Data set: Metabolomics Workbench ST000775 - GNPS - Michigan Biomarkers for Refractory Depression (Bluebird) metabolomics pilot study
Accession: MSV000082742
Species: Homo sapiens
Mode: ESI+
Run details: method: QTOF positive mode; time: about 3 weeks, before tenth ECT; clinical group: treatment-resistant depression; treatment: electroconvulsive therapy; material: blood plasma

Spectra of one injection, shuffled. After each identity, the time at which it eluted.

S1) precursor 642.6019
264.272 (0.01)
267.265 (0.01)
313.271 (0.02)
341.305 (0.24) C21H41O3+
369.341 (0.01)
607.565 (1.00) C39H75O4+ loss of H2O + NH3
625.579 (0.02)
642.604 (0.13) C39H80NO5+ precursor
What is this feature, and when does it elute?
DG 18:0_18:0, C39H76O5, [M+NH4]+; diacylglycerol by its class-specific fragments. Branching and the place of the chain on the backbone are not determined. Elutes at 8.9 min.

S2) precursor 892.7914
549.471 (0.04) C31H65O7+
573.482 (0.07)
575.501 (1.00) C37H67O4+
576.511 (0.05)
577.518 (0.52) C37H69O4+
579.525 (0.04)
591.523 (0.05) C34H71O7+
592.507 (0.25) C37H68O5+•
593.508 (0.29)
594.467 (0.04)
594.511 (0.03)
595.482 (0.04)
595.527 (0.04)
596.475 (0.05)
597.485 (0.09)
598.493 (0.05)
599.497 (0.04)
601.517 (0.58)
603.534 (0.77) C39H71O4+
604.546 (0.10) C39H72O4+•
605.541 (0.12)
618.523 (0.11) C39H70O5+•
619.513 (0.11)
827.653 (0.06)
832.604 (0.04)
857.755 (0.84)
875.684 (0.06)
875.760 (0.33)
Identity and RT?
C55H106NO7+; most likely C55H102O7 as [M+NH4]+. No structure assigned. Class: Glycerolipids. Confidence 0.96. Elutes at 9.5 min.

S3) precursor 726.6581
155.142 (0.01)
211.192 (0.01)
340.291 (0.01)
369.347 (0.01)
411.349 (0.02)
425.361 (0.04)
427.412 (0.02)
439.376 (0.13)
453.395 (0.51) C28H53O4+
467.408 (0.16) C29H55O4+
467.443 (0.01)
481.428 (0.13) C30H57O4+
495.435 (0.04)
495.451 (0.01)
509.461 (0.12) C32H61O4+
523.461 (0.04)
523.480 (0.03)
532.269 (0.01)
537.487 (0.16) C34H65O4+ loss of C10H23NO2
551.496 (0.13)
565.517 (0.12)
579.526 (0.02)
593.559 (0.01)
611.520 (0.01)
667.483 (0.01)
685.425 (0.03)
691.652 (0.05)
726.658 (1.00) C44H88NO6+ precursor
Identity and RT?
The ion is C44H88NO6+. Class: Glycerolipids. Confidence 1.00. Elutes at 9.7 min.

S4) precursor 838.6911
311.236 (0.01) C22H31O+
337.272 (0.01)
491.413 (0.01) C31H55O4+
493.424 (0.18) C31H57O4+
517.426 (0.03) C33H57O4+
519.439 (0.03) C33H59O4+
523.468 (0.01)
539.408 (0.02) C35H55O4+
541.426 (0.03) C35H57O4+
543.437 (0.02)
551.501 (0.02)
565.481 (0.07) C35H65O5+
567.440 (0.02) C37H59O4+
571.462 (0.01)
573.482 (0.01)
593.453 (0.01)
593.519 (0.02)
595.475 (0.01) C39H63O4+
597.487 (0.01) C39H65O4+
599.500 (0.12)
601.516 (0.02)
621.489 (0.03) C41H65O4+
649.515 (0.02)
761.495 (0.01)
773.541 (0.02)
803.646 (0.01)
821.661 (0.07)
838.688 (1.00) C53H92NO6+ precursor
Which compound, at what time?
The ion is C53H92NO6+. Class: Glycerolipids. Confidence 0.97. Elutes at 9.5 min.

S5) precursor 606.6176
266.284 (0.27) C18H36N+
284.296 (0.05) C18H38NO+
340.357 (0.10) C22H46NO+
588.606 (0.32) C40H78NO+ loss of H2O
604.688 (0.01)
606.617 (1.00) C40H80NO2+ precursor
What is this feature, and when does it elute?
The ion is C40H80NO2+. Class: Sphingolipids. Confidence 1.00. Elutes at 8.6 min.

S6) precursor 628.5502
71.052 (0.01)
71.089 (0.01)
109.103 (0.01)
155.142 (0.01)
183.172 (0.01)
211.205 (0.01)
239.236 (0.02)
313.265 (0.01)
327.249 (0.02)
327.288 (0.01)
354.175 (0.01)
355.284 (0.56) C21H39O4+
371.099 (0.01)
383.317 (0.31) C23H43O4+
411.348 (0.19) C25H47O4+
415.261 (0.02)
439.379 (0.08) C27H51O4+ loss of C10H23NO2
467.412 (0.11) C29H55O4+ loss of C8H19NO2
495.441 (0.13) C31H59O4+ loss of C6H15NO2
495.484 (0.01)
523.471 (0.27) C33H63O4+ loss of C4H11NO2
523.669 (0.01)
551.473 (0.01)
551.498 (0.03)
593.543 (0.05)
593.584 (0.01)
611.469 (0.01)
628.548 (1.00) C37H74NO6+ precursor
Identity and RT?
[M+NH4]+ of TG 34:0, C37H70O6 (rule-based lipid annotation). Elutes at 8.4 min.

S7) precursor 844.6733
184.073 (0.12) C5H15NO4P+
664.656 (0.01)
682.643 (0.01)
682.669 (0.01)
778.604 (0.01)
786.598 (0.16) C44H85NO8P+ loss of C4H10
792.619 (0.01)
826.718 (0.01)
837.676 (0.04)
841.977 (0.01)
844.678 (1.00) C48H95NO8P+ precursor
What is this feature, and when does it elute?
Level 3: PC 40:1 | C48H94NO8P | [M+H]+. Sum composition; the individual chains are not resolved. Elutes at 8.4 min.

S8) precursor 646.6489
252.271 (0.01)
259.063 (0.01)
264.268 (0.08) C18H34N+
266.284 (0.03) C18H36N+
278.284 (0.45) C19H36N+
279.266 (0.01)
282.277 (0.01)
292.295 (0.01)
292.307 (0.01)
296.294 (0.05) C19H38NO+
325.308 (0.01)
369.338 (0.01)
369.360 (0.01)
370.349 (0.01)
370.363 (0.02)
392.393 (0.01)
616.646 (0.02)
628.635 (0.10)
628.681 (0.01)
644.556 (0.01)
644.583 (0.01)
646.651 (1.00) C43H84NO2+ precursor
Annotation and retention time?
C43H84NO2+; most likely C43H85NO3 as [M+H-H2O]+. No structure assigned. Class: Sphingolipids. Confidence 0.97. Elutes at 9.1 min.

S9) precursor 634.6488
266.285 (0.27) C18H36N+
268.299 (0.01)
284.296 (0.04) C18H38NO+
368.389 (0.12) C24H50NO+
616.640 (0.35) C42H82NO+ loss of H2O
617.628 (0.01)
634.650 (1.00) C42H84NO2+ precursor
Which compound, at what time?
The ion is C42H84NO2+. Confidence 1.00. Elutes at 9.1 min.

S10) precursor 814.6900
184.073 (0.01)
259.205 (0.01) C18H27O+
287.238 (0.01) C20H31O+
313.263 (0.01)
339.288 (0.01) C21H39O3+
467.410 (0.02) C29H55O4+
491.409 (0.01) C31H55O4+
493.423 (0.15)
515.408 (0.04) C33H55O4+
517.421 (0.07)
519.439 (0.11) C33H59O4+
521.455 (0.13) C33H61O4+
541.427 (0.05) C35H57O4+
543.437 (0.04)
545.460 (0.01) C35H61O4+
547.470 (0.03)
569.456 (0.04) C37H61O4+
571.472 (0.03) C37H63O4+
573.490 (0.03) C37H65O4+
575.497 (0.02)
597.483 (0.09)
599.505 (0.03) C39H67O4+
601.519 (0.03) C39H69O4+
603.537 (0.02) C39H71O4+
625.518 (0.04) C41H69O4+ loss of C10H23NO2
779.651 (0.02)
797.658 (0.15)
814.687 (1.00) C51H92NO6+ precursor
What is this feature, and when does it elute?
Level 4: C51H92NO6+. Elutes at 9.6 min.

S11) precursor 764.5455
59.062 (0.01)
184.078 (0.02)
253.247 (0.02)
319.231 (0.01)
341.027 (0.01)
369.335 (0.01)
369.358 (0.01)
577.701 (0.01)
579.533 (1.00) C37H71O4+ loss of C3H8NO6P
631.614 (0.02)
647.640 (0.02)
687.571 (0.01)
704.550 (0.01)
764.554 (0.55) C40H79NO10P+ precursor
Identity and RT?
phosphatidylserine; PS 34:0; C40H78NO10P; [M+H]+. Only the total of carbons and double bonds is known. Elutes at 8.7 min.

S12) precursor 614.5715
313.275 (0.29) C19H37O3+
327.291 (0.03)
341.305 (0.32) C21H41O3+
579.534 (1.00) C37H71O4+ loss of H2O + NH3
597.545 (0.04) C37H73O5+ loss of NH3
614.567 (0.22) C37H76NO5+ precursor
Annotation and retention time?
[M+NH4]+ of DG 16:0_18:0, C37H72O5 (rule-based lipid annotation). The spectrum gives chain length, not branching or attachment site. Elutes at 8.5 min.

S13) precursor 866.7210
161.132 (0.01)
241.193 (0.01)
259.206 (0.01) C18H27O+
261.224 (0.01) C18H29O+
285.234 (0.01)
311.256 (0.01)
335.260 (0.01) C21H35O3+
337.274 (0.01) C21H37O3+
519.439 (0.01) C33H59O4+
545.454 (0.09)
547.470 (0.09)
551.500 (0.01)
567.435 (0.01)
569.454 (0.10)
571.470 (0.13) C37H63O4+
573.487 (0.15) C37H65O4+
593.466 (0.03) C35H63NO6+•
593.504 (0.04) C36H67NO5+•
595.467 (0.08)
597.485 (0.03)
599.500 (0.05)
621.490 (0.03) C41H65O4+
623.501 (0.02) C41H67O4+
649.518 (0.01) C43H69O4+
831.690 (0.01) C55H91O5+ loss of H2O + NH3
849.694 (0.16) C55H93O6+ loss of NH3
863.940 (0.01)
866.717 (1.00) C55H96NO6+ precursor
What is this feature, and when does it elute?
Level 4: C55H96NO6+. Elutes at 9.7 min.

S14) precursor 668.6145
247.240 (0.01)
264.267 (0.01)
297.302 (0.03)
300.291 (0.01)
310.301 (0.01)
337.275 (0.03)
338.282 (0.05)
339.291 (0.36) C21H39O3+
368.320 (0.02)
369.283 (0.01)
369.335 (0.38)
370.333 (0.01)
370.344 (0.02)
371.327 (0.01)
383.315 (0.02)
423.348 (0.02)
548.944 (0.03)
563.483 (0.01)
563.516 (0.01)
632.627 (0.02)
633.577 (0.83)
633.923 (0.01)
650.609 (0.02)
650.648 (0.12)
651.583 (0.08)
651.610 (0.01)
668.619 (1.00) C41H82NO5+ precursor
Annotation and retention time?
Level 3: DG 18:1_20:0 | C41H78O5 | [M+NH4]+. Elutes at 8.6 min.

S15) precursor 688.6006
95.089 (0.03)
135.120 (0.04)
161.128 (0.03)
189.161 (0.04)
195.042 (0.03)
303.233 (0.13) C20H31O2+
304.241 (0.05)
320.232 (0.06)
360.349 (0.20)
360.381 (0.04)
369.352 (1.00) C27H45+
370.358 (0.09)
388.368 (0.03)
414.355 (0.04)
503.313 (0.04)
555.518 (0.03)
640.590 (0.04)
640.616 (0.22)
640.646 (0.13)
653.494 (0.09)
653.618 (0.15)
670.654 (0.03)
671.454 (0.03)
671.561 (0.28)
671.591 (0.17)
671.622 (0.06)
686.382 (0.04)
686.454 (0.03)
Identity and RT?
[M+NH4]+ of CE 20:5, C47H74O2 (rule-based lipid annotation). Double-bond position and branching are not determined. Elutes at 9.2 min.

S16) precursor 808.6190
184.073 (0.03) C5H15NO4P+
350.373 (0.01)
361.274 (0.14) C23H37O3+
363.361 (0.01) C25H47O+
448.355 (0.10) C24H51NO4P+
484.285 (0.01) C25H43NO6P+
522.389 (0.01)
625.512 (0.02) C40H67NO4+•
667.599 (0.07)
749.512 (0.04)
806.027 (0.01)
808.608 (1.00)
What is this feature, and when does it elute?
The ion is C47H87NO7P+. Class: Glycerophospholipids. Confidence 0.97. Elutes at 8.4 min.

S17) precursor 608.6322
195.038 (0.01)
217.021 (0.01)
240.269 (0.02) C16H34N+
268.300 (0.24) C18H38N+
286.301 (0.01)
286.315 (0.02)
340.357 (0.07) C22H46NO+
340.377 (0.01)
368.397 (0.01)
414.258 (0.01)
548.991 (0.01)
590.623 (0.33) C40H80NO+ loss of H2O
591.331 (0.01)
591.371 (0.01)
591.593 (0.01)
606.680 (0.01)
608.632 (1.00) C40H82NO2+ precursor
Which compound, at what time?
C40H82NO2+; most likely C40H81NO2 as [M+H]+. No structure assigned. Class: Fatty Acyls. Confidence 0.99. Elutes at 9.0 min.
Possible structures for C40H81NO2 [M+H]+ (probability): N-[(2S,3R)-3-hydroxyoctadecan-2-yl]docosanamide, CCCCCCCCCCCCCCCCCCCCCC(=O)NC(C)C(O)CCCCCCCCCCCCCCC: 0.30; CCCCCCCCCCCCCCCCCCCCCC(=O)NC(CO)CCCCCCCCCCCCCCCC (in silico): 0.05; other: 0.65

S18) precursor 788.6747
184.073 (0.03)
243.212 (0.01) C18H27+
261.221 (0.02) C18H29O+
465.392 (0.01)
467.414 (0.01)
489.392 (0.11) C31H53O4+
491.407 (0.14)
493.424 (0.18) C31H57O4+
495.439 (0.02)
515.409 (0.04) C33H55O4+
517.426 (0.05) C33H57O4+
519.439 (0.01)
521.453 (0.01)
543.439 (0.05) C35H59O4+
545.456 (0.03) C35H61O4+
547.473 (0.03) C35H63O4+
549.481 (0.01)
571.468 (0.05)
573.487 (0.04) C37H65O4+
575.502 (0.02) C37H67O4+
577.512 (0.01)
599.503 (0.08) C39H67O4+ loss of C10H23NO2
601.516 (0.15)
753.640 (0.02) C49H85O5+ loss of H2O + NH3
771.647 (0.08)
786.126 (0.01)
788.672 (1.00) C49H90NO6+ precursor
Which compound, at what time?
triacylglycerol; TG 46:4; C49H86O6; [M+NH4]+. Elutes at 9.5 min.

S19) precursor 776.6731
446.207 (0.02)
477.395 (0.06) C30H53O4+
479.411 (0.13) C30H55O4+
481.427 (0.09) C30H57O4+
489.391 (0.02)
491.404 (0.02)
494.493 (0.04) C32H64NO2+
503.414 (0.04) C32H55O4+
505.429 (0.04) C32H57O4+
517.423 (0.06) C33H57O4+
519.437 (0.05)
522.528 (0.02) C34H68NO2+
531.438 (0.03)
533.442 (0.02)
545.450 (0.02)
559.471 (0.07) C36H63O4+
561.474 (0.02)
561.498 (0.02)
573.484 (0.03)
575.501 (0.14) C37H67O4+
587.497 (0.03) C37H65NO4+•
589.522 (0.02) C38H69O4+ loss of C10H21NO2
601.523 (0.05) C39H69O4+ loss of C9H21NO2
716.462 (0.03)
717.578 (0.02)
758.727 (0.02)
759.633 (0.02)
776.667 (1.00)
Which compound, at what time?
The ion is best explained as C48H90NO6+. Elutes at 9.6 min.

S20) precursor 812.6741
184.073 (0.04)
229.179 (0.01)
259.206 (0.01) C18H27O+
287.238 (0.01) C20H31O+
337.273 (0.01) C21H37O3+
491.410 (0.10) C31H55O4+
493.425 (0.01) C31H57O4+
513.383 (0.01)
515.408 (0.07) C33H55O4+
517.423 (0.06)
519.442 (0.09) C33H59O4+
539.438 (0.01)
545.465 (0.01)
567.448 (0.01)
573.485 (0.01)
595.473 (0.06) C39H63O4+
597.476 (0.01)
599.506 (0.02) C39H67O4+
601.516 (0.03)
623.507 (0.03) C41H67O4+ loss of C10H23NO2
625.521 (0.02) C41H69O4+ loss of C10H21NO2
627.536 (0.01) C41H71O4+ loss of C10H19NO2
696.584 (0.01) C49H76O2+•
759.574 (0.02)
777.652 (0.01)
795.654 (0.07) C51H87O6+ loss of NH3
810.084 (0.01)
812.674 (1.00) C51H90NO6+ precursor
Identity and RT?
Level 3: TG 48:6 | C51H86O6 | [M+NH4]+. Only the total of carbons and double bonds is known. Elutes at 9.3 min.

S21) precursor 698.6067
135.116 (0.02)
147.117 (0.03)
149.132 (0.01)
161.132 (0.03)
175.147 (0.02)
189.165 (0.01)
201.165 (0.01)
203.178 (0.01)
215.178 (0.02)
219.213 (0.01)
229.197 (0.02)
233.223 (0.01)
243.210 (0.02)
257.228 (0.01)
259.241 (0.02)
273.256 (0.02)
277.217 (0.03)
287.276 (0.02)
295.228 (0.08) C18H31O3+
369.351 (1.00) C27H45+
477.439 (0.01)
663.572 (0.11) C45H75O3+ loss of H2O + NH3
680.612 (0.01)
696.352 (0.01)
698.606 (0.57) C45H80NO4+ precursor
Which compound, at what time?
C45H80NO4+; most likely C45H76O4 as [M+NH4]+. No structure assigned. Class: Steroids and steroid derivatives. Confidence 0.99. Elutes at 8.6 min.
